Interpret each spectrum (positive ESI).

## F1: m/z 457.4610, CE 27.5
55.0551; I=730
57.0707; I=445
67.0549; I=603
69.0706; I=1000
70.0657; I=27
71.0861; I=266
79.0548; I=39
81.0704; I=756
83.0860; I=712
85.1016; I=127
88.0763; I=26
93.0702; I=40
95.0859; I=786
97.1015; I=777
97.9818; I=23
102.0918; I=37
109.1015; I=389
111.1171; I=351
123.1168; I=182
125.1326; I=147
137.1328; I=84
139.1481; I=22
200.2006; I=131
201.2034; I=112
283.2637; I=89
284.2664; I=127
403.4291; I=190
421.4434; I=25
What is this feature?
Ion C29H61O3+, likely [M+H]+ of C29H60O3; structure open. Class: Fatty Acyls. Confidence 0.92.
Annotated peaks: 403.4291 C29H55+ (3 H2O lost) | 137.1328 C10H17+ | 125.1326 C9H17+ | 123.1168 C9H15+ | 111.1171 C8H15+ | 109.1015 C8H13+ | 97.1015 C7H13+ | 95.0859 C7H11+ | 93.0702 C7H9+ | 85.1016 C6H13+ | 83.0860 C6H11+ | 81.0704 C6H9+ | 71.0861 C5H11+ | 69.0706 C5H9+ | 67.0549 C5H7+ | 57.0707 C4H9+ | 55.0551 C4H7+

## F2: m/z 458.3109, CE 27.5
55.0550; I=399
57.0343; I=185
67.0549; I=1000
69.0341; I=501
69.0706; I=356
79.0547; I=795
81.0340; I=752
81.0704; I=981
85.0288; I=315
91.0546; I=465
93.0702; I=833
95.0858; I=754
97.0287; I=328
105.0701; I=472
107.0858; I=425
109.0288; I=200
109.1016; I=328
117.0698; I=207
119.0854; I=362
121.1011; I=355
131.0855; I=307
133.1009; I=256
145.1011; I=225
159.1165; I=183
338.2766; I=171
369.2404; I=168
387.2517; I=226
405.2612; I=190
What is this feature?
Ion C24H44NO7+, likely [M+NH4]+ of C24H40O7; structure open. Confidence 0.98.
Annotated peaks: 387.2517 C24H35O4+ (H9NO3 lost) | 159.1165 C12H15+ | 145.1011 C11H13+ | 133.1009 C10H13+ | 131.0855 C10H11+ | 121.1011 C9H13+ | 119.0854 C9H11+ | 117.0698 C9H9+ | 109.1016 C8H13+ | 109.0288 C6H5O2+ | 107.0858 C8H11+ | 105.0701 C8H9+ | 97.0287 C5H5O2+ | 95.0858 C7H11+ | 93.0702 C7H9+ | 91.0546 C7H7+ | 85.0288 C4H5O2+ | 81.0704 C6H9+ | 81.0340 C5H5O+ | 79.0547 C6H7+ | 69.0706 C5H9+ | 69.0341 C4H5O+ | 67.0549 C5H7+ | 57.0343 C3H5O+ | 55.0550 C4H7+

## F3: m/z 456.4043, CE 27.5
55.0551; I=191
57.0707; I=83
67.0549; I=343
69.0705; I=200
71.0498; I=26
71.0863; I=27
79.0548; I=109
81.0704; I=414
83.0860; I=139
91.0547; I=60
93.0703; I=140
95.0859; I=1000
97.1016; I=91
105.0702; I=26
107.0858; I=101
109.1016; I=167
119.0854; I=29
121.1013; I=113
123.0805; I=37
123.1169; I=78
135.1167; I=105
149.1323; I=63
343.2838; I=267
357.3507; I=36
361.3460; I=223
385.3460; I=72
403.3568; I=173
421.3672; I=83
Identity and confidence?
Ion formula C27H54NO4+; adduct and structure open. Confidence 1.00.
Annotated peaks: 421.3672 C27H49O3+ (H2O + NH3 lost) | 403.3568 C27H47O2+ (2 H2O + NH3 lost) | 385.3460 C27H45O+ (H9NO3 lost) | 361.3460 C25H45O+ (C2H9NO3 lost) | 343.2838 C20H39O4+ (C7H15N lost) | 149.1323 C11H17+ | 135.1167 C10H15+ | 123.1169 C9H15+ | 121.1013 C9H13+ | 109.1016 C8H13+ | 107.0858 C8H11+ | 97.1016 C7H13+ | 95.0859 C7H11+ | 93.0703 C7H9+ | 91.0547 C7H7+ | 83.0860 C6H11+ | 81.0704 C6H9+ | 79.0548 C6H7+ | 69.0705 C5H9+ | 67.0549 C5H7+ | 57.0707 C4H9+ | 55.0551 C4H7+

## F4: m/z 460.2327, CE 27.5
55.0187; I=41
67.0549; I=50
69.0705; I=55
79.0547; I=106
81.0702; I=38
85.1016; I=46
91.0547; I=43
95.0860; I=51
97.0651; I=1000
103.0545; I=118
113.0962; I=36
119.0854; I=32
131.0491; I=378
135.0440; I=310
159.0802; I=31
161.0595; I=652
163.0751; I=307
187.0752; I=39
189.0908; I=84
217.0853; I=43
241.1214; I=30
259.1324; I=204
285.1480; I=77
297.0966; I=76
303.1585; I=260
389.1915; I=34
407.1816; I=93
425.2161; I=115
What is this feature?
Ion C25H34NO7+, likely [M+NH4]+ of C25H30O7; structure open. Confidence 0.97.
Annotated peaks: 303.1585 C18H23O4+ (C7H11NO3 lost) | 297.0966 C14H17O7+ (C11H17N lost) | 285.1480 C18H21O3+ (C7H13NO4 lost) | 259.1324 C16H19O3+ | 217.0853 C13H13O3+ | 189.0908 C12H13O2+ | 163.0751 C10H11O2+ | 161.0595 C10H9O2+ | 135.0440 C8H7O2+ | 131.0491 C9H7O+ | 103.0545 C8H7+ | 97.0651 C6H9O+ | 95.0860 C7H11+ | 91.0547 C7H7+ | 85.1016 C6H13+ | 79.0547 C6H7+ | 69.0705 C5H9+ | 67.0549 C5H7+ | 55.0187 C3H3O+

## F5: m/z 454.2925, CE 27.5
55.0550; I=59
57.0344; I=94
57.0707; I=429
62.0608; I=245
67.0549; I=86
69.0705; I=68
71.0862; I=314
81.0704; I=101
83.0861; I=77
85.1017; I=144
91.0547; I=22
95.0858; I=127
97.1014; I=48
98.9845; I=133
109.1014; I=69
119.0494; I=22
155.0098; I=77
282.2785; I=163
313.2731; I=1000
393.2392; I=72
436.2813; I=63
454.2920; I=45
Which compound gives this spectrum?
Level 3: LPE 16:0 | C21H44NO7P | [M+H]+. Branching and the place of the chain on the backbone are not determined.
Annotated peaks: 454.2920 C21H45NO7P+ precursor | 436.2813 C21H43NO6P+ (H2O lost) | 393.2392 C19H38O6P+ (C2H7NO lost) | 313.2731 C19H37O3+ (C2H8NO4P lost) | 282.2785 C18H36NO+ (C3H9O6P lost) | 155.0098 C3H8O5P+ | 109.1014 C8H13+ | 98.9845 H4O4P+ | 97.1014 C7H13+ | 95.0858 C7H11+ | 85.1017 C6H13+ | 83.0861 C6H11+ | 81.0704 C6H9+ | 71.0862 C5H11+ | 69.0705 C5H9+ | 67.0549 C5H7+ | 62.0608 C2H8NO+ | 57.0707 C4H9+ | 57.0344 C3H5O+ | 55.0550 C4H7+

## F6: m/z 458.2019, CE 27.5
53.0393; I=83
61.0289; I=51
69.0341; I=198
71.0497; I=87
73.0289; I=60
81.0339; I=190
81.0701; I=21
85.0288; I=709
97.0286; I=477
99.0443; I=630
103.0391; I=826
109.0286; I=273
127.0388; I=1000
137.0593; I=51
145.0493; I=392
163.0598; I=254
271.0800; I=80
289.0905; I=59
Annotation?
Ion formula C21H32NO10+; adduct and structure open. Confidence 1.00.
Annotated peaks: 163.0598 C6H11O5+ | 145.0493 C6H9O4+ | 137.0593 C8H9O2+ | 127.0388 C6H7O3+ | 109.0286 C6H5O2+ | 103.0391 C4H7O3+ | 99.0443 C5H7O2+ | 97.0286 C5H5O2+ | 85.0288 C4H5O2+ | 81.0339 C5H5O+ | 73.0289 C3H5O2+ | 71.0497 C4H7O+ | 69.0341 C4H5O+ | 61.0289 C2H5O2+ | 53.0393 C4H5+

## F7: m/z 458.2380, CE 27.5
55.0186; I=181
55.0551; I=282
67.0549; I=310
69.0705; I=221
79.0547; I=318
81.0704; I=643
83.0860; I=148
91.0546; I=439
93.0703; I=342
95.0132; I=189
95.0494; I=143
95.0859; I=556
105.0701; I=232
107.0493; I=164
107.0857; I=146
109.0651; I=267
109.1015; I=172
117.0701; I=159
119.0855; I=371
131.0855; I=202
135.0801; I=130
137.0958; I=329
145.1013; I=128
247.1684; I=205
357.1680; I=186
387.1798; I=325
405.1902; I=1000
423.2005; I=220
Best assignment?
Ion C22H36NO9+, likely [M+NH4]+ of C22H32O9; structure open. Confidence 0.93.
Annotated peaks: 423.2005 C22H31O8+ (H2O + NH3 lost) | 405.1902 C22H29O7+ (2 H2O + NH3 lost) | 387.1798 C22H27O6+ (H9NO3 lost) | 145.1013 C11H13+ | 137.0958 C9H13O+ | 135.0801 C9H11O+ | 131.0855 C10H11+ | 119.0855 C9H11+ | 117.0701 C9H9+ | 109.1015 C8H13+ | 109.0651 C7H9O+ | 107.0857 C8H11+ | 107.0493 C7H7O+ | 105.0701 C8H9+ | 95.0859 C7H11+ | 95.0494 C6H7O+ | 95.0132 C5H3O2+ | 93.0703 C7H9+ | 91.0546 C7H7+ | 83.0860 C6H11+ | 81.0704 C6H9+ | 79.0547 C6H7+ | 69.0705 C5H9+ | 67.0549 C5H7+ | 55.0551 C4H7+ | 55.0186 C3H3O+

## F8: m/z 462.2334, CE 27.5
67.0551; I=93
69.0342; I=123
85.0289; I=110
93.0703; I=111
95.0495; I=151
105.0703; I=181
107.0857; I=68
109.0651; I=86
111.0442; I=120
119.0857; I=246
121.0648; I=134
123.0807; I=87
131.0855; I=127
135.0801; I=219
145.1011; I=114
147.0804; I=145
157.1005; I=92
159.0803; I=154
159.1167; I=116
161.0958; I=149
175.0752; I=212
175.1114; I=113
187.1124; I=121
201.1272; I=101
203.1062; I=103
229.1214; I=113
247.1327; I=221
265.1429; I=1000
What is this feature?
Ion C21H36NO10+, likely [M+NH4]+ of C21H32O10; structure open. Class: Prenol lipids. Confidence 0.95.
Candidates for C21H32O10 [M+NH4]+, with the chance of each: dihydrophaseic acid 4-O-glucoside, CC(C=CC1(O)C2(C)COC1(C)CC(OC1OC(CO)C(O)C(O)C1O)C2)=CC(=O)O, p=26% | CC1C2(OC3OC(CO)C(O)C(O)C3O)CC34CC(=O)OC3(CC(O)C4C)C1(C)CO2, p=5% | something else, p=69%
Annotated peaks: 265.1429 C15H21O4+ (C6H15NO6 lost) | 247.1327 C15H19O3+ | 203.1062 C13H15O2+ | 201.1272 C14H17O+ | 187.1124 C13H15O+ | 175.1114 C12H15O+ | 175.0752 C11H11O2+ | 161.0958 C11H13O+ | 159.1167 C12H15+ | 159.0803 C11H11O+ | 157.1005 C12H13+ | 147.0804 C10H11O+ | 145.1011 C11H13+ | 135.0801 C9H11O+ | 131.0855 C10H11+ | 123.0807 C8H11O+ | 121.0648 C8H9O+ | 119.0857 C9H11+ | 111.0442 C6H7O2+ | 109.0651 C7H9O+ | 107.0857 C8H11+ | 105.0703 C8H9+ | 95.0495 C6H7O+ | 93.0703 C7H9+ | 85.0289 C4H5O2+ | 69.0342 C4H5O+ | 67.0551 C5H7+

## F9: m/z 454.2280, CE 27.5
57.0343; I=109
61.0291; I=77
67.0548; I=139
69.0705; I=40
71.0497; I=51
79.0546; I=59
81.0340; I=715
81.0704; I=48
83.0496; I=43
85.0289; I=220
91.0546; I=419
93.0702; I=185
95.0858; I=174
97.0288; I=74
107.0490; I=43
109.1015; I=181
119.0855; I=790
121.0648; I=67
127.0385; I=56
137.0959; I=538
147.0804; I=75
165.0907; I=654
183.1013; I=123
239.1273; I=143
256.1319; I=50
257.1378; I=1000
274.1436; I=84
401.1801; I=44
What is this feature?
Ion C19H36NO11+, likely [M+NH4]+ of C19H32O11; structure open. Confidence 0.98.
Annotated peaks: 401.1801 C19H29O9+ (2 H2O + NH3 lost) | 274.1436 C16H20NO3+ (C3H16O8 lost) | 257.1378 C13H21O5+ (C6H15NO6 lost) | 239.1273 C13H19O4+ | 183.1013 C10H15O3+ | 165.0907 C10H13O2+ | 147.0804 C10H11O+ | 137.0959 C9H13O+ | 127.0385 C6H7O3+ | 121.0648 C8H9O+ | 119.0855 C9H11+ | 109.1015 C8H13+ | 107.0490 C7H7O+ | 97.0288 C5H5O2+ | 95.0858 C7H11+ | 93.0702 C7H9+ | 91.0546 C7H7+ | 85.0289 C4H5O2+ | 83.0496 C5H7O+ | 81.0704 C6H9+ | 81.0340 C5H5O+ | 79.0546 C6H7+ | 71.0497 C4H7O+ | 69.0705 C5H9+ | 67.0548 C5H7+ | 61.0291 C2H5O2+ | 57.0343 C3H5O+

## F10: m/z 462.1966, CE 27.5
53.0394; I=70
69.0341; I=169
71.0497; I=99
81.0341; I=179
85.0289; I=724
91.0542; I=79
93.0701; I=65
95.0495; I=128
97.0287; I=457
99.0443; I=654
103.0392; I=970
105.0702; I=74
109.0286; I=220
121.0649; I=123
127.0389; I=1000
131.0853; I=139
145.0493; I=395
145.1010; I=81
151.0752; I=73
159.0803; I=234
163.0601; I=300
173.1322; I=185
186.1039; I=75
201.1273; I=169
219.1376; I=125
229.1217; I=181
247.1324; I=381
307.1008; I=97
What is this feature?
Ion formula C20H32NO11+; adduct and structure open. Class: Saccharolipids. Confidence 1.00.
Annotated peaks: 247.1324 C15H19O3+ | 229.1217 C15H17O2+ | 219.1376 C14H19O2+ | 201.1273 C14H17O+ | 173.1322 C13H17+ | 163.0601 C6H11O5+ | 159.0803 C11H11O+ | 151.0752 C9H11O2+ | 145.1010 C11H13+ | 145.0493 C6H9O4+ | 131.0853 C10H11+ | 127.0389 C6H7O3+ | 121.0649 C8H9O+ | 109.0286 C6H5O2+ | 105.0702 C8H9+ | 103.0392 C4H7O3+ | 99.0443 C5H7O2+ | 97.0287 C5H5O2+ | 95.0495 C6H7O+ | 93.0701 C7H9+ | 91.0542 C7H7+ | 85.0289 C4H5O2+ | 81.0341 C5H5O+ | 71.0497 C4H7O+ | 69.0341 C4H5O+ | 53.0394 C4H5+

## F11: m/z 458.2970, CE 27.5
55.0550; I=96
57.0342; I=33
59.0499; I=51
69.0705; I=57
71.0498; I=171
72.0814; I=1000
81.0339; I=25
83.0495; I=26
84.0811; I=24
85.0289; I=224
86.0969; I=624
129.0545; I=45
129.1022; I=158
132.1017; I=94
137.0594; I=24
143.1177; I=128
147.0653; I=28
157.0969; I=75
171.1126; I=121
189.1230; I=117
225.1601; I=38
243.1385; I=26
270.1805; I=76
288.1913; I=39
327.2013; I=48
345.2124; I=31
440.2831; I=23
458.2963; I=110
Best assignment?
Ion C21H40N5O6+, likely [M+H]+ of C21H39N5O6; structure open. Class: Polypeptides. Confidence 0.93.
Annotated peaks: 458.2963 C21H40N5O6+ precursor | 270.1805 C13H24N3O3+ (C8H16N2O3 lost) | 189.1230 C8H17N2O3+ | 171.1126 C8H15N2O2+ | 157.0969 C7H13N2O2+ | 143.1177 C7H15N2O+ | 132.1017 C6H14NO2+ | 129.1022 C6H13N2O+ | 129.0545 C6H9O3+ | 86.0969 C5H12N+ | 85.0289 C4H5O2+ | 72.0814 C4H10N+ | 71.0498 C4H7O+ | 69.0705 C5H9+ | 59.0499 C3H7O+ | 55.0550 C4H7+

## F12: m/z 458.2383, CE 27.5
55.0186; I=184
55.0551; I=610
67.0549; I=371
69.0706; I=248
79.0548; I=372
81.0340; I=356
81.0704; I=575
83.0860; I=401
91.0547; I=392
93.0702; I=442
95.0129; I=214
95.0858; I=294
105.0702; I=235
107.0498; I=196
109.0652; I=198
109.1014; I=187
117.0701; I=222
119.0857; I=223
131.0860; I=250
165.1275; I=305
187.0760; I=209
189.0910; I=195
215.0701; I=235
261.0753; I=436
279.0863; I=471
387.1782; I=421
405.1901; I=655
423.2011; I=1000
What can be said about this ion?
Ion C22H36NO9+, likely [M+NH4]+ of C22H32O9; structure open. Confidence 0.92.
Annotated peaks: 423.2011 C22H31O8+ (H2O + NH3 lost) | 405.1901 C22H29O7+ (2 H2O + NH3 lost) | 215.0701 C13H11O3+ | 189.0910 C12H13O2+ | 187.0760 C12H11O2+ | 165.1275 C11H17O+ | 131.0860 C10H11+ | 119.0857 C9H11+ | 117.0701 C9H9+ | 109.1014 C8H13+ | 109.0652 C7H9O+ | 107.0498 C7H7O+ | 105.0702 C8H9+ | 95.0858 C7H11+ | 95.0129 C5H3O2+ | 93.0702 C7H9+ | 91.0547 C7H7+ | 83.0860 C6H11+ | 81.0704 C6H9+ | 81.0340 C5H5O+ | 79.0548 C6H7+ | 69.0706 C5H9+ | 67.0549 C5H7+ | 55.0551 C4H7+ | 55.0186 C3H3O+

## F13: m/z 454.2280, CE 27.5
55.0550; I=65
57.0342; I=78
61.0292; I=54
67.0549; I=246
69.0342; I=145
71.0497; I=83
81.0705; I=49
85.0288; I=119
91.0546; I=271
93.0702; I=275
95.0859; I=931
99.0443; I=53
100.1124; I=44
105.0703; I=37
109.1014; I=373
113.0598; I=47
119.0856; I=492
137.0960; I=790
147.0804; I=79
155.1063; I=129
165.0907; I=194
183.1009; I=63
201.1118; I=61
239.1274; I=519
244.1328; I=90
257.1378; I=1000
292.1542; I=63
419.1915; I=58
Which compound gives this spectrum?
Ion C19H36NO11+, likely [M+NH4]+ of C19H32O11; structure open. Confidence 0.96.
Annotated peaks: 419.1915 C19H31O10+ (H2O + NH3 lost) | 292.1542 C16H22NO4+ (C3H14O7 lost) | 257.1378 C13H21O5+ (C6H15NO6 lost) | 244.1328 C15H18NO2+ | 239.1274 C13H19O4+ | 201.1118 C10H17O4+ | 183.1009 C10H15O3+ | 165.0907 C10H13O2+ | 155.1063 C9H15O2+ | 147.0804 C10H11O+ | 137.0960 C9H13O+ | 119.0856 C9H11+ | 113.0598 C6H9O2+ | 109.1014 C8H13+ | 99.0443 C5H7O2+ | 95.0859 C7H11+ | 93.0702 C7H9+ | 91.0546 C7H7+ | 85.0288 C4H5O2+ | 81.0705 C6H9+ | 71.0497 C4H7O+ | 69.0342 C4H5O+ | 67.0549 C5H7+ | 61.0292 C2H5O2+ | 57.0342 C3H5O+ | 55.0550 C4H7+

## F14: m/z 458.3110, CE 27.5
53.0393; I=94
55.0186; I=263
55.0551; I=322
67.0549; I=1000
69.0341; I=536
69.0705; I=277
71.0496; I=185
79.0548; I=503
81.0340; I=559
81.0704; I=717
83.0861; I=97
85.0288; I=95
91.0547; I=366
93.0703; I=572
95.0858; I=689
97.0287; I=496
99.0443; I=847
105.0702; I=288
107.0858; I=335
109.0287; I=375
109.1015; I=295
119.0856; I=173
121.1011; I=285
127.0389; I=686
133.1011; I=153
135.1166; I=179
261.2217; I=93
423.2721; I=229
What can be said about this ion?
Ion C24H44NO7+, likely [M+NH4]+ of C24H40O7; structure open. Confidence 0.99.
Annotated peaks: 261.2217 C18H29O+ (C6H15NO6 lost) | 135.1166 C10H15+ | 133.1011 C10H13+ | 127.0389 C6H7O3+ | 121.1011 C9H13+ | 119.0856 C9H11+ | 109.1015 C8H13+ | 109.0287 C6H5O2+ | 107.0858 C8H11+ | 105.0702 C8H9+ | 99.0443 C5H7O2+ | 97.0287 C5H5O2+ | 95.0858 C7H11+ | 93.0703 C7H9+ | 91.0547 C7H7+ | 85.0288 C4H5O2+ | 83.0861 C6H11+ | 81.0704 C6H9+ | 81.0340 C5H5O+ | 79.0548 C6H7+ | 71.0496 C4H7O+ | 69.0705 C5H9+ | 69.0341 C4H5O+ | 67.0549 C5H7+ | 55.0551 C4H7+ | 55.0186 C3H3O+ | 53.0393 C4H5+

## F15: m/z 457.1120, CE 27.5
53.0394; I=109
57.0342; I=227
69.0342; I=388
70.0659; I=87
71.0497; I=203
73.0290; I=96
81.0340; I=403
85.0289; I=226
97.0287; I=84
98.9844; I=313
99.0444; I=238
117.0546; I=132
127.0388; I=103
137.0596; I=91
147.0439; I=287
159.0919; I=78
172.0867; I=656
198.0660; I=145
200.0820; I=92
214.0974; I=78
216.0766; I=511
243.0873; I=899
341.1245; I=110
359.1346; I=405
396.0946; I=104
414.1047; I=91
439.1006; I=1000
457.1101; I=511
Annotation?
Tentative: flavin mononucleotide (C17H21N4O9P, [M+H]+), Cc1cc2nc3c(=O)[nH]c(=O)nc-3n(CC(O)C(O)C(O)COP(=O)(O)O)c2cc1C, or a close isomer. (Nucleosides, nucleotides, and analogues / Flavin nucleotides).
Annotated peaks: 457.1101 C17H22N4O9P+ precursor | 439.1006 C17H20N4O8P+ (H2O lost) | 414.1047 C16H21N3O8P+ (HNCO lost) | 396.0946 C16H19N3O7P+ (CH3NO2 lost) | 359.1346 C17H19N4O5+ (H3PO4 lost) | 216.0766 C11H10N3O2+ | 214.0974 C12H12N3O+ | 200.0820 C11H10N3O+ | 172.0867 C10H10N3+ | 117.0546 C5H9O3+ | 99.0444 C5H7O2+ | 98.9844 H4O4P+ | 81.0340 C5H5O+ | 71.0497 C4H7O+ | 70.0659 C4H8N+ | 69.0342 C4H5O+ | 57.0342 C3H5O+ | 53.0394 C4H5+

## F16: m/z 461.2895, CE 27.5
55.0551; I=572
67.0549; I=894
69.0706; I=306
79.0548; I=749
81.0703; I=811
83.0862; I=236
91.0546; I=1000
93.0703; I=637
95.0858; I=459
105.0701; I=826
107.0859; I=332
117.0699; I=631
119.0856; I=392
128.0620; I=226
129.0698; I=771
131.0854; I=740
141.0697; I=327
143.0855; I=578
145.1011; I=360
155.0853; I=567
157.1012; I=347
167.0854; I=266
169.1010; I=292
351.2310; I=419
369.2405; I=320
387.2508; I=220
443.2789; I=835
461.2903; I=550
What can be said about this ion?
Ion formula C27H41O6+; adduct and structure open. Confidence 0.99.
Annotated peaks: 461.2903 C27H41O6+ precursor | 443.2789 C27H39O5+ (H2O lost) | 351.2310 C24H31O2+ (C3H10O4 lost) | 169.1010 C13H13+ | 167.0854 C13H11+ | 157.1012 C12H13+ | 155.0853 C12H11+ | 145.1011 C11H13+ | 143.0855 C11H11+ | 141.0697 C11H9+ | 131.0854 C10H11+ | 129.0698 C10H9+ | 128.0620 C10H8+• | 119.0856 C9H11+ | 117.0699 C9H9+ | 107.0859 C8H11+ | 105.0701 C8H9+ | 95.0858 C7H11+ | 93.0703 C7H9+ | 91.0546 C7H7+ | 83.0862 C6H11+ | 81.0703 C6H9+ | 79.0548 C6H7+ | 69.0706 C5H9+ | 67.0549 C5H7+ | 55.0551 C4H7+

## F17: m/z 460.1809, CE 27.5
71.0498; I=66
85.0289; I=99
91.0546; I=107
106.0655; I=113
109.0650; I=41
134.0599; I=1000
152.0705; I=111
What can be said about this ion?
Ion formula C20H30NO11+; adduct and structure open. Confidence 1.00.
Annotated peaks: 152.0705 C8H10NO2+ | 134.0599 C8H8NO+ | 109.0650 C7H9O+ | 106.0655 C7H8N+ | 91.0546 C7H7+ | 85.0289 C4H5O2+ | 71.0498 C4H7O+

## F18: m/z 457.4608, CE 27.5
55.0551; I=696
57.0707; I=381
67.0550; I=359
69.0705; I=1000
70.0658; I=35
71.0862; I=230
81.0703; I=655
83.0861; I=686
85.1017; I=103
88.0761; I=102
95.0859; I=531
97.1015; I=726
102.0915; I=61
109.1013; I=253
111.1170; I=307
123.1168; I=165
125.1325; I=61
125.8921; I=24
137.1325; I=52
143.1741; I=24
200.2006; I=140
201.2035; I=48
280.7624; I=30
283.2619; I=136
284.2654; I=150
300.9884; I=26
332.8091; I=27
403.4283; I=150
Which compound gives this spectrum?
Ion C29H61O3+, likely [M+H]+ of C29H60O3; structure open. Class: Fatty Acyls. Confidence 0.91.
Annotated peaks: 137.1325 C10H17+ | 125.1325 C9H17+ | 123.1168 C9H15+ | 111.1170 C8H15+ | 109.1013 C8H13+ | 97.1015 C7H13+ | 95.0859 C7H11+ | 85.1017 C6H13+ | 83.0861 C6H11+ | 81.0703 C6H9+ | 71.0862 C5H11+ | 69.0705 C5H9+ | 67.0550 C5H7+ | 57.0707 C4H9+ | 55.0551 C4H7+

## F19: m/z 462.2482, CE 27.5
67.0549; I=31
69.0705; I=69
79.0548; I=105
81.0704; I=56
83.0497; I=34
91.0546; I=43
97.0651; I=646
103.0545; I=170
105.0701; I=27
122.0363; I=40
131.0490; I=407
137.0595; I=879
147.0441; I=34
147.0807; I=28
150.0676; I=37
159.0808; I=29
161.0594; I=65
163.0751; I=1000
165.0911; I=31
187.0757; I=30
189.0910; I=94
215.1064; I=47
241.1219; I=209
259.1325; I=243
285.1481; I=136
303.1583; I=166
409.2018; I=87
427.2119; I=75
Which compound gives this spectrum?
Ion C25H36NO7+, likely [M+NH4]+ of C25H32O7; structure open. Confidence 0.99.
Annotated peaks: 427.2119 C25H31O6+ (H2O + NH3 lost) | 409.2018 C25H29O5+ (2 H2O + NH3 lost) | 303.1583 C18H23O4+ (C7H13NO3 lost) | 285.1481 C18H21O3+ (C7H15NO4 lost) | 259.1325 C16H19O3+ | 241.1219 C16H17O2+ | 215.1064 C14H15O2+ | 189.0910 C12H13O2+ | 163.0751 C10H11O2+ | 161.0594 C10H9O2+ | 137.0595 C8H9O2+ | 131.0490 C9H7O+ | 103.0545 C8H7+ | 97.0651 C6H9O+ | 91.0546 C7H7+ | 81.0704 C6H9+ | 79.0548 C6H7+ | 69.0705 C5H9+

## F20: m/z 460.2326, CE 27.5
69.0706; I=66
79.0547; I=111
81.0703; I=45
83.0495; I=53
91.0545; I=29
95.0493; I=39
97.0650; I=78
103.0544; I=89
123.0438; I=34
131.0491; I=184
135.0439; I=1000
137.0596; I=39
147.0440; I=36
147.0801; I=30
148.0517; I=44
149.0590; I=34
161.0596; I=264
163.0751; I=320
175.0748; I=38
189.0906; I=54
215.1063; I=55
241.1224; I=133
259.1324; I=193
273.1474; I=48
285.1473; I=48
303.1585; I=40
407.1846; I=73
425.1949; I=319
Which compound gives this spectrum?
Ion C25H34NO7+, likely [M+NH4]+ of C25H30O7; structure open. Confidence 0.99.
Annotated peaks: 425.1949 C25H29O6+ (H2O + NH3 lost) | 407.1846 C25H27O5+ (2 H2O + NH3 lost) | 303.1585 C18H23O4+ (C7H11NO3 lost) | 259.1324 C16H19O3+ | 241.1224 C16H17O2+ | 215.1063 C14H15O2+ | 189.0906 C12H13O2+ | 163.0751 C10H11O2+ | 161.0596 C10H9O2+ | 135.0439 C8H7O2+ | 131.0491 C9H7O+ | 103.0544 C8H7+ | 97.0650 C6H9O+ | 83.0495 C5H7O+ | 81.0703 C6H9+ | 79.0547 C6H7+ | 69.0706 C5H9+

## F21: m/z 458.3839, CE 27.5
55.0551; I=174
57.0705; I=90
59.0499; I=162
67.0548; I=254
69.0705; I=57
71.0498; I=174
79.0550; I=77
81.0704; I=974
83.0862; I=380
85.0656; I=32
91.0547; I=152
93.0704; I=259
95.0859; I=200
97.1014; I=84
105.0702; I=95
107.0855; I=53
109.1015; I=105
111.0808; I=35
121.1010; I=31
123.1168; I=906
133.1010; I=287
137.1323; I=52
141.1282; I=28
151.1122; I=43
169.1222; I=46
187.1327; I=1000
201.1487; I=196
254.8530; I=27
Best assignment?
Best ion formula, uncertain: C26H52NO5+. Confidence 0.85.
Annotated peaks: 201.1487 C11H21O3+ | 187.1327 C10H19O3+ | 169.1222 C10H17O2+ | 151.1122 C10H15O+ | 137.1323 C10H17+ | 133.1010 C10H13+ | 123.1168 C9H15+ | 109.1015 C8H13+ | 107.0855 C8H11+ | 105.0702 C8H9+ | 97.1014 C7H13+ | 95.0859 C7H11+ | 93.0704 C7H9+ | 91.0547 C7H7+ | 83.0862 C6H11+ | 81.0704 C6H9+ | 79.0550 C6H7+ | 71.0498 C4H7O+ | 69.0705 C5H9+ | 67.0548 C5H7+ | 59.0499 C3H7O+ | 57.0705 C4H9+ | 55.0551 C4H7+

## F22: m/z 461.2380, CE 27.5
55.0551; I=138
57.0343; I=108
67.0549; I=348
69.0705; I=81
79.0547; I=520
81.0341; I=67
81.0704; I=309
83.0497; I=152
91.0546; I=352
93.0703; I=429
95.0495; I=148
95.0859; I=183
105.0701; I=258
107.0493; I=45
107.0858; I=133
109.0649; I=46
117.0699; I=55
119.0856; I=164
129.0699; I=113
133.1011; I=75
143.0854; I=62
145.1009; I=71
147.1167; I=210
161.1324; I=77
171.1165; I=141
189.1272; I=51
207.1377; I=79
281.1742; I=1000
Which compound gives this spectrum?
Ion C22H37O10+, likely [M+H]+ of C22H36O10; structure open. Confidence 0.93.
Annotated peaks: 281.1742 C16H25O4+ (C6H12O6 lost) | 207.1377 C13H19O2+ | 189.1272 C13H17O+ | 171.1165 C13H15+ | 161.1324 C12H17+ | 147.1167 C11H15+ | 145.1009 C11H13+ | 143.0854 C11H11+ | 133.1011 C10H13+ | 129.0699 C10H9+ | 119.0856 C9H11+ | 117.0699 C9H9+ | 109.0649 C7H9O+ | 107.0858 C8H11+ | 107.0493 C7H7O+ | 105.0701 C8H9+ | 95.0859 C7H11+ | 95.0495 C6H7O+ | 93.0703 C7H9+ | 91.0546 C7H7+ | 83.0497 C5H7O+ | 81.0704 C6H9+ | 81.0341 C5H5O+ | 79.0547 C6H7+ | 69.0705 C5H9+ | 67.0549 C5H7+ | 57.0343 C3H5O+ | 55.0551 C4H7+

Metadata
Source given for the study: Cycas revoluta
MS platform: Q Exactive
Study: Reference metabolome of Cycas revoluta, several tissues, redundant spectra removed
